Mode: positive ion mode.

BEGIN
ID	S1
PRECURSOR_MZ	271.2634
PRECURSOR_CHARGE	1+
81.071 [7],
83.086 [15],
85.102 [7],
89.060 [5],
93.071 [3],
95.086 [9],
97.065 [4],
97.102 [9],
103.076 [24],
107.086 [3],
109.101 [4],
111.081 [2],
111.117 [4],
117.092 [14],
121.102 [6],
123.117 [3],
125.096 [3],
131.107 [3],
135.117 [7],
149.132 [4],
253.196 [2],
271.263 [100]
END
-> C17H35O2+; most likely C17H34O2 as [M+H]+. No structure assigned. Retention 15.0 min.
Peak assignments: 271.263: C17H35O2+ (precursor); 149.132: C11H17+ (C6H18O2 lost); 135.117: C10H15+ (C7H20O2 lost); 131.107: C7H15O2+ (C10H20 lost); 125.096: C8H13O+ (C9H22O lost); 123.117: C9H15+ (C8H20O2 lost); 121.102: C9H13+ (C8H22O2 lost); 117.092: C6H13O2+ (C11H22 lost); 111.117: C8H15+ (C9H20O2 lost); 111.081: C7H11O+ (C10H24O lost); 109.101: C8H13+ (C9H22O2 lost); 107.086: C8H11+ (C9H24O2 lost); 103.076: C5H11O2+ (C12H24 lost); 97.102: C7H13+ (C10H22O2 lost); 97.065: C6H9O+ (C11H26O lost); 95.086: C7H11+ (C10H24O2 lost); 93.071: C7H9+ (C10H26O2 lost); 85.102: C6H13+ (C11H22O2 lost); 83.086: C6H11+ (C11H24O2 lost); 81.071: C6H9+ (C11H26O2 lost)

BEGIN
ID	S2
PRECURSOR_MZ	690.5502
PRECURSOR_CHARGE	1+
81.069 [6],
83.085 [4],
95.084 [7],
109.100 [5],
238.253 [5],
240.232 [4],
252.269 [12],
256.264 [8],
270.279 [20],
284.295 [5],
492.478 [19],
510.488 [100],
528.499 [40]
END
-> C38H76NO9+; most likely C38H75NO9 as [M+H]+. No structure assigned. Likely class: Sphingolipids. Retention 10.9 min.
Peak assignments: 528.499: C32H66NO4+ (C6H10O5 lost); 510.488: C32H64NO3+ (C6H12O6 lost); 492.478: C32H62NO2+ (C6H14O7 lost); 284.295: C18H38NO+; 270.279: C17H36NO+; 256.264: C16H34NO+; 252.269: C17H34N+; 240.232: C15H30NO+; 238.253: C16H32N+

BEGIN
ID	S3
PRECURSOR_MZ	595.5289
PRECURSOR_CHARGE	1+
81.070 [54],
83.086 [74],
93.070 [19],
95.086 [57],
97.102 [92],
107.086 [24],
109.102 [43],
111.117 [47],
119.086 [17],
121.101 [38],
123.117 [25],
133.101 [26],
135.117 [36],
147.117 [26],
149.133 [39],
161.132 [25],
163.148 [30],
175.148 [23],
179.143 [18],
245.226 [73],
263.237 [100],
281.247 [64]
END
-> Composition C37H71O5+; not identified further. Likely class: Fatty Acyls. Retention 12.5 min.
Peak assignments: 281.247: C18H33O2+; 263.237: C18H31O+; 245.226: C18H29+; 179.143: C12H19O+; 175.148: C13H19+; 163.148: C12H19+; 161.132: C12H17+; 149.133: C11H17+; 147.117: C11H15+; 135.117: C10H15+; 133.101: C10H13+; 123.117: C9H15+; 121.101: C9H13+; 119.086: C9H11+; 111.117: C8H15+; 109.102: C8H13+; 107.086: C8H11+; 97.102: C7H13+; 95.086: C7H11+; 93.070: C7H9+; 83.086: C6H11+; 81.070: C6H9+

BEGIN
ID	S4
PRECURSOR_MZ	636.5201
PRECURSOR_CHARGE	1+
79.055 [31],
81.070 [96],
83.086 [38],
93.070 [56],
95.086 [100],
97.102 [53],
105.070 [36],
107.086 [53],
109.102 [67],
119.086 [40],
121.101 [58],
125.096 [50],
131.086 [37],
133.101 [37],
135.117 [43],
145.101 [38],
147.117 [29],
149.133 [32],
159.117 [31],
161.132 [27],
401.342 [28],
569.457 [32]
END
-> Formula C38H66O6 ([M+NH4]+), rings plus double bonds: 6. No structure assigned. Retention 11.2 min.
Peak assignments: 569.457: C37H61O4+ (CH9NO2 lost); 401.342: C27H45O2+; 161.132: C12H17+; 159.117: C12H15+; 149.133: C11H17+; 147.117: C11H15+; 145.101: C11H13+; 135.117: C10H15+; 133.101: C10H13+; 131.086: C10H11+; 125.096: C8H13O+; 121.101: C9H13+; 119.086: C9H11+; 109.102: C8H13+; 107.086: C8H11+; 105.070: C8H9+; 97.102: C7H13+; 95.086: C7H11+; 93.070: C7H9+; 83.086: C6H11+; 81.070: C6H9+; 79.055: C6H7+

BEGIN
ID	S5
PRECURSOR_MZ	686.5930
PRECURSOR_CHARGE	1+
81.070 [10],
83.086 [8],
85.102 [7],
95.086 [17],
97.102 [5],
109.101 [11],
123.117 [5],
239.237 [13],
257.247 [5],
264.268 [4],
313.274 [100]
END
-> Best ion formula, uncertain: C40H80NO7+. Retention 12.4 min.
Peak assignments: 313.274: C19H37O3+; 264.268: C18H34N+; 257.247: C16H33O2+; 239.237: C16H31O+; 123.117: C9H15+; 109.101: C8H13+; 97.102: C7H13+; 95.086: C7H11+; 85.102: C6H13+; 83.086: C6H11+; 81.070: C6H9+

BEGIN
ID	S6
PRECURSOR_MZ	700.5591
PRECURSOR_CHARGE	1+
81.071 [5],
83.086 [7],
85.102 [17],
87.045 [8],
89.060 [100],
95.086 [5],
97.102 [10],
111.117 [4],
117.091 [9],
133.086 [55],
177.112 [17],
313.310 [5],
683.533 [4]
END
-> C36H78NO11+; most likely C36H74O11 as [M+NH4]+. No structure assigned. Likely class: Organooxygen compounds. Retention 10.6 min.
Structure candidates for C36H74O11 [M+NH4]+, most likely first: 50% CCCCCCCCCCCCCCCCOCCOCCOCCOCCOCCOCCOCCOCCOCCOCCO; 50% not listed
Peak assignments: 683.533: C36H75O11+ (NH3 lost); 313.310: C20H41O2+; 177.112: C8H17O4+; 133.086: C6H13O3+; 117.091: C6H13O2+; 111.117: C8H15+; 97.102: C7H13+; 95.086: C7H11+; 89.060: C4H9O2+; 87.045: C4H7O2+; 85.102: C6H13+; 83.086: C6H11+; 81.071: C6H9+

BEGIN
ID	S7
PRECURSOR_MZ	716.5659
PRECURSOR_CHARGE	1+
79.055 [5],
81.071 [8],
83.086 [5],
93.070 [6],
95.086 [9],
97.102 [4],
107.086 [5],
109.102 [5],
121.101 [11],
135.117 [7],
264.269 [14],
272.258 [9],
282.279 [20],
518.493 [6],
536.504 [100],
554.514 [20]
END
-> Composition C40H78NO9+; not identified further. Likely class: Sphingolipids. Retention 11.2 min.
Peak assignments: 554.514: C34H68NO4+ (C6H10O5 lost); 536.504: C34H66NO3+ (C6H12O6 lost); 518.493: C34H64NO2+ (C6H14O7 lost); 282.279: C18H36NO+; 272.258: C16H34NO2+; 264.269: C18H34N+; 135.117: C10H15+; 121.101: C9H13+; 109.102: C8H13+; 107.086: C8H11+; 97.102: C7H13+; 95.086: C7H11+; 93.070: C7H9+; 83.086: C6H11+; 81.071: C6H9+; 79.055: C6H7+

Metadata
Organism: Mus musculus
MS platform: Q Exactive
Study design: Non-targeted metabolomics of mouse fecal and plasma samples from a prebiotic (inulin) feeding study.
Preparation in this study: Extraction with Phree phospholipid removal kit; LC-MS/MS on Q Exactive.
Material: feces
Extract: Phree phospholipid removal kit
Treatment: inulin prebiotic
Project: Plasma and Fecal Samples
Keywords: metabolomics, plasma
Accession: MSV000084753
